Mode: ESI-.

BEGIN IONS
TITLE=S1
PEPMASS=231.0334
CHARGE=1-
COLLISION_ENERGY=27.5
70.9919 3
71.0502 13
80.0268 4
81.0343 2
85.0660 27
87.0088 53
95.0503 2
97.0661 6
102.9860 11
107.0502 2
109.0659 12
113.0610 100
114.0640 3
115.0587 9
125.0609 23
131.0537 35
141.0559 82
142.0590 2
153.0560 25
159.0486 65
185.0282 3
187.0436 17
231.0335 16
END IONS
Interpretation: C9H11O5S-; most likely C9H12O5S as [M-H]-. No structure assigned.
Assigned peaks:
- m/z 71.0502 C4H7O-
- m/z 85.0660 C5H9O-
- m/z 87.0088 C3H3O3-
- m/z 97.0661 C6H9O-
- m/z 102.9860 C3H3O2S-
- m/z 109.0659 C7H9O-
- m/z 113.0610 C6H9O2-
- m/z 115.0587 C6H11S-
- m/z 125.0609 C7H9O2-
- m/z 131.0537 C6H11OS- (C3O4 lost)
- m/z 141.0559 C7H9O3- (C2H2O2S lost)
- m/z 153.0560 C8H9O3- (CH2O2S lost)
- m/z 159.0486 C7H11O2S- (C2O3 lost)
- m/z 187.0436 C8H11O3S- (CO2 lost)
- m/z 231.0335 C9H11O5S- precursor

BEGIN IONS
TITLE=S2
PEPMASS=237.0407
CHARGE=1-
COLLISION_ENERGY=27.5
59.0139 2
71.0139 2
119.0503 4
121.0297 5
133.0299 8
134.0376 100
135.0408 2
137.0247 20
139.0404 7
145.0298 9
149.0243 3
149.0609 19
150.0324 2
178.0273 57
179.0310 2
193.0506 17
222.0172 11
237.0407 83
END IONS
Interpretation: C11H9O6-; most likely C11H10O6 as [M-H]-. No structure assigned. Class: Cinnamic acids and derivatives.
Candidates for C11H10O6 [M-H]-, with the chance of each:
- 5-[(E)-2-carboxyethenyl]-2-hydroxy-3-methoxybenzoic acid, COc1cc(C=CC(=O)O)cc(C(=O)O)c1O 0.30
- 2-[(4-hydroxy-3-methoxyphenyl)methylidene]propanedioic acid, COc1cc(C=C(C(=O)O)C(=O)O)ccc1O 0.08
- 2-[(3-hydroxy-4-methoxyphenyl)methylidene]propanedioic acid, COc1ccc(C=C(C(=O)O)C(=O)O)cc1O 0.03
- something else 0.59
Assigned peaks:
- m/z 121.0297 C7H5O2-
- m/z 133.0299 C8H5O2-
- m/z 134.0376 C8H6O2-•
- m/z 137.0247 C7H5O3-
- m/z 139.0404 C7H7O3- (C4H2O3 lost)
- m/z 145.0298 C9H5O2- (C2H4O4 lost)
- m/z 149.0609 C9H9O2- (C2O4 lost)
- m/z 178.0273 C9H6O4-•
- m/z 193.0506 C10H9O4- (CO2 lost)
- m/z 222.0172 C10H6O6-•
- m/z 237.0407 C11H9O6- precursor

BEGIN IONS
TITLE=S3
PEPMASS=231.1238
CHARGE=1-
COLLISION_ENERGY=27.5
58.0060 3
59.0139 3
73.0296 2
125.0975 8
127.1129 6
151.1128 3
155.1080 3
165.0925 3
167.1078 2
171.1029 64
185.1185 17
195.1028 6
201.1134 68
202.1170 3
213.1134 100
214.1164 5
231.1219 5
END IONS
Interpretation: Composition C11H19O5-; not identified further.
Assigned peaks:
- m/z 125.0975 C8H13O-
- m/z 127.1129 C8H15O-
- m/z 171.1029 C9H15O3- (C2H4O2 lost)
- m/z 185.1185 C10H17O3- (CH2O2 lost)
- m/z 195.1028 C11H15O3- (2 H2O lost)
- m/z 201.1134 C10H17O4- (CH2O lost)
- m/z 213.1134 C11H17O4- (H2O lost)
- m/z 231.1219 C11H19O5- precursor

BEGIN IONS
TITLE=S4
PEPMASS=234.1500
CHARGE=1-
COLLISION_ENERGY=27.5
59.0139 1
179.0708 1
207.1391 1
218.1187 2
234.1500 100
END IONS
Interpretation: C14H20NO2-; most likely C14H21NO2 as [M-H]-. No structure assigned. Class: Benzene and substituted derivatives.
Candidates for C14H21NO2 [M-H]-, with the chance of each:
- 2,6-ditert-butyl-4-nitrosophenol, CC(C)(C)c1cc(N=O)cc(C(C)(C)C)c1O 0.20
- something else 0.80
Assigned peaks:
- m/z 59.0139 C2H3O2-
- m/z 207.1391 C13H19O2- (HCN lost)
- m/z 218.1187 C13H16NO2- (CH4 lost)
- m/z 234.1500 C14H20NO2- precursor

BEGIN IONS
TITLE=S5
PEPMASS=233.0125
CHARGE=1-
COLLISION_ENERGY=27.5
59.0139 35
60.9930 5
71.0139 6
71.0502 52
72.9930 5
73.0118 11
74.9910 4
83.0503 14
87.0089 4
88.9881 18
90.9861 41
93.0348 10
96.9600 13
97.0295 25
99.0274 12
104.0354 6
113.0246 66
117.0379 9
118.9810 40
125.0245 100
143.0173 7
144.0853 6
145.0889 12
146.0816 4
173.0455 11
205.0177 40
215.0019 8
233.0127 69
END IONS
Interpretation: Ion formula probably C8H9O6S-.
Assigned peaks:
- m/z 59.0139 C2H3O2-
- m/z 60.9930 CHO3-
- m/z 71.0139 C3H3O2-
- m/z 71.0502 C4H7O-
- m/z 72.9930 C2HO3-
- m/z 73.0118 C3H5S-
- m/z 74.9910 C2H3OS-
- m/z 83.0503 C5H7O-
- m/z 87.0089 C3H3O3-
- m/z 88.9881 C2HO4-
- m/z 90.9861 C2H3O2S-
- m/z 93.0348 C6H5O-
- m/z 96.9600 HO4S-
- m/z 97.0295 C5H5O2-
- m/z 99.0274 C5H7S-
- m/z 113.0246 C5H5O3-
- m/z 117.0379 C5H9OS-
- m/z 118.9810 C3H3O3S-
- m/z 125.0245 C6H5O3-
- m/z 143.0173 C6H7O2S- (C2H2O4 lost)
- m/z 173.0455 C7H9O5- (COS lost)
- m/z 205.0177 C7H9O5S- (CO lost)
- m/z 215.0019 C8H7O5S- (H2O lost)
- m/z 233.0127 C8H9O6S- precursor

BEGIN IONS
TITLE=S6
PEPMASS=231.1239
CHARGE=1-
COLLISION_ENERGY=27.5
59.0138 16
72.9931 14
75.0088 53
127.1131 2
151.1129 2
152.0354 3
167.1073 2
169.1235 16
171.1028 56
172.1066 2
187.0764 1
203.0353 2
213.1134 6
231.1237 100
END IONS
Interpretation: Composition C11H19O5-; not identified further.
Assigned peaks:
- m/z 59.0138 C2H3O2-
- m/z 72.9931 C2HO3-
- m/z 75.0088 C2H3O3-
- m/z 169.1235 C10H17O2- (CH2O3 lost)
- m/z 171.1028 C9H15O3- (C2H4O2 lost)
- m/z 213.1134 C11H17O4- (H2O lost)
- m/z 231.1237 C11H19O5- precursor

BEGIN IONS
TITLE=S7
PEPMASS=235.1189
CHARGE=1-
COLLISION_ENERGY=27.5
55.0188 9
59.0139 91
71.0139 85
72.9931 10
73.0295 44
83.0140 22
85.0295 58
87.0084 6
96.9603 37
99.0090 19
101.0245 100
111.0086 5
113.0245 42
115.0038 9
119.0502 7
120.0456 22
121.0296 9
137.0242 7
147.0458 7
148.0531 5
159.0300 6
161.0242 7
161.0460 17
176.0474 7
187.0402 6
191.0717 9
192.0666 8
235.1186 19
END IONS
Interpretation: C10H19O6-; most likely C10H20O6 as [M-H]-. No structure assigned. Class: Organooxygen compounds.
Candidates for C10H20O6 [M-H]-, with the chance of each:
- 2-(hydroxymethyl)-6-(2-methylpropoxy)oxane-3,4,5-triol, CC(C)COC1OC(CO)C(O)C(O)C1O 0.08
- Butyl-a-glucopyranoside, CCCCOC1OC(CO)C(O)C(O)C1O 0.05
- 2,5-bis(hydroxymethyl)-2-(2-methylpropoxy)oxolane-3,4-diol, CC(C)COC1(CO)OC(CO)C(O)C1O 0.03
- something else 0.84
Assigned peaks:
- m/z 55.0188 C3H3O-
- m/z 59.0139 C2H3O2-
- m/z 71.0139 C3H3O2-
- m/z 72.9931 C2HO3-
- m/z 73.0295 C3H5O2-
- m/z 83.0140 C4H3O2-
- m/z 85.0295 C4H5O2-
- m/z 87.0084 C3H3O3-
- m/z 99.0090 C4H3O3-
- m/z 101.0245 C4H5O3-
- m/z 111.0086 C5H3O3-
- m/z 113.0245 C5H5O3-
- m/z 115.0038 C4H3O4-
- m/z 119.0502 C8H7O-
- m/z 121.0296 C7H5O2-
- m/z 137.0242 C7H5O3- (C3H14O3 lost)
- m/z 147.0458 C9H7O2- (CH12O4 lost)
- m/z 161.0460 C6H9O5- (C4H10O lost)
- m/z 235.1186 C10H19O6- precursor

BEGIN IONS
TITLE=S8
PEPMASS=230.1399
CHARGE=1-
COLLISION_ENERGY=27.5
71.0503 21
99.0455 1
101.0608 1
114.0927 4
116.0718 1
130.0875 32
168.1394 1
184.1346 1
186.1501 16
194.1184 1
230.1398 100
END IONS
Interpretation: C11H20NO4-; most likely C11H21NO4 as [M-H]-. No structure assigned.
Candidates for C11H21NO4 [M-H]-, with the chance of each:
- CC(C)CC(NC(=O)C(O)C(C)C)C(=O)O 0.10
- CCC(C)C(NC(=O)C(O)C(C)C)C(=O)O (in silico) 0.05
- something else 0.85
Assigned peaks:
- m/z 71.0503 C4H7O-
- m/z 114.0927 C6H12NO-
- m/z 130.0875 C6H12NO2-
- m/z 168.1394 C10H18NO- (CH2O3 lost)
- m/z 186.1501 C10H20NO2- (CO2 lost)
- m/z 230.1398 C11H20NO4- precursor

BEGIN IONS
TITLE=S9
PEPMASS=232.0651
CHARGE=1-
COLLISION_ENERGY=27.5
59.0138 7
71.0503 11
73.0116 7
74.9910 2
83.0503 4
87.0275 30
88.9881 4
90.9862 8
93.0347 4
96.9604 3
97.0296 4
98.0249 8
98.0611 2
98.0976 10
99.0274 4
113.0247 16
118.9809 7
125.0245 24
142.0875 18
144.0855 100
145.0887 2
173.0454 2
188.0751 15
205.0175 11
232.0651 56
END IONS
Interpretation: C9H14NO4S-; most likely C9H15NO4S as [M-H]-. No structure assigned. Class: Carboxylic acids and derivatives.
Assigned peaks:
- m/z 59.0138 C2H3O2-
- m/z 71.0503 C4H7O-
- m/z 73.0116 C3H5S-
- m/z 87.0275 C4H7S-
- m/z 88.9881 C2HO4-
- m/z 90.9862 C2H3O2S-
- m/z 98.0249 C4H4NO2-
- m/z 98.0976 C6H12N-
- m/z 113.0247 C5H5O3-
- m/z 118.9809 C3H3O3S-
- m/z 125.0245 C6H5O3-
- m/z 142.0875 C7H12NO2- (C2H2O2S lost)
- m/z 144.0855 C7H14NS- (C2O4 lost)
- m/z 188.0751 C8H14NO2S- (CO2 lost)
- m/z 232.0651 C9H14NO4S- precursor

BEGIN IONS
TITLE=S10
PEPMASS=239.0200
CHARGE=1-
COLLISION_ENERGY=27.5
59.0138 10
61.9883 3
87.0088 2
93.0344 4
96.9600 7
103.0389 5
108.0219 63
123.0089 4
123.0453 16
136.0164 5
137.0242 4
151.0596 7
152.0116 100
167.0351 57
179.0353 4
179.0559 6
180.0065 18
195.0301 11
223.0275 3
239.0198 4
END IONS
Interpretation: C10H7O7-; most likely C10H8O7 as [M-H]-. No structure assigned.
Candidates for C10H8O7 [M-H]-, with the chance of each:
- 4-hydroxy-3-methoxy-5-oxalobenzoic acid, COc1cc(C(=O)O)cc(C(=O)C(=O)O)c1O 0.33
- 2-hydroxy-3-methoxy-5-oxalobenzoic acid, COc1cc(C(=O)C(=O)O)cc(C(=O)O)c1O 0.16
- something else 0.51
Assigned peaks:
- m/z 59.0138 C2H3O2-
- m/z 108.0219 C6H4O2-•
- m/z 123.0453 C7H7O2-
- m/z 152.0116 C7H4O4-•
- m/z 167.0351 C8H7O4- (C2O3 lost)
- m/z 195.0301 C9H7O5- (CO2 lost)
- m/z 239.0198 C10H7O7- precursor

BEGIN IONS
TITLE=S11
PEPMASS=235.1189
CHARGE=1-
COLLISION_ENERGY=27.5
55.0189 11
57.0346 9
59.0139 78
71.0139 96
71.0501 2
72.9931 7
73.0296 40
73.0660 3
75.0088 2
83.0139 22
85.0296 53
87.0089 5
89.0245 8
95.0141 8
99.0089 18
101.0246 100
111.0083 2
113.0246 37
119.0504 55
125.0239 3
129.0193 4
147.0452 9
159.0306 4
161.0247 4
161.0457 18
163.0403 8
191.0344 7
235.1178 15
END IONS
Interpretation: C10H19O6-; most likely C10H20O6 as [M-H]-. No structure assigned.
Candidates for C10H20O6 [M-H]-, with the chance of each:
- 2-(hydroxymethyl)-6-(2-methylpropoxy)oxane-3,4,5-triol, CC(C)COC1OC(CO)C(O)C(O)C1O 0.08
- Butyl-a-glucopyranoside, CCCCOC1OC(CO)C(O)C(O)C1O 0.05
- 2,5-bis(hydroxymethyl)-2-(2-methylpropoxy)oxolane-3,4-diol, CC(C)COC1(CO)OC(CO)C(O)C1O 0.03
- something else 0.84
Assigned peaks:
- m/z 55.0189 C3H3O-
- m/z 57.0346 C3H5O-
- m/z 59.0139 C2H3O2-
- m/z 71.0139 C3H3O2-
- m/z 72.9931 C2HO3-
- m/z 73.0296 C3H5O2-
- m/z 83.0139 C4H3O2-
- m/z 85.0296 C4H5O2-
- m/z 87.0089 C3H3O3-
- m/z 89.0245 C3H5O3-
- m/z 95.0141 C5H3O2-
- m/z 99.0089 C4H3O3-
- m/z 101.0246 C4H5O3-
- m/z 113.0246 C5H5O3-
- m/z 119.0504 C8H7O-
- m/z 147.0452 C9H7O2- (CH12O4 lost)
- m/z 161.0457 C6H9O5- (C4H10O lost)
- m/z 235.1178 C10H19O6- precursor

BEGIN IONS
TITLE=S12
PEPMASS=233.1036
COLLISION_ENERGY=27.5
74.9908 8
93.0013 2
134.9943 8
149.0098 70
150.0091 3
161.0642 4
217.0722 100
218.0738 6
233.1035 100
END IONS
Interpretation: Not annotated.

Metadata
Organism listed for the study: Juncus setchuensis
MS platform: Q Exactive
Study: Reference metabolome of Juncus setchuensis, several tissues, redundant spectra removed
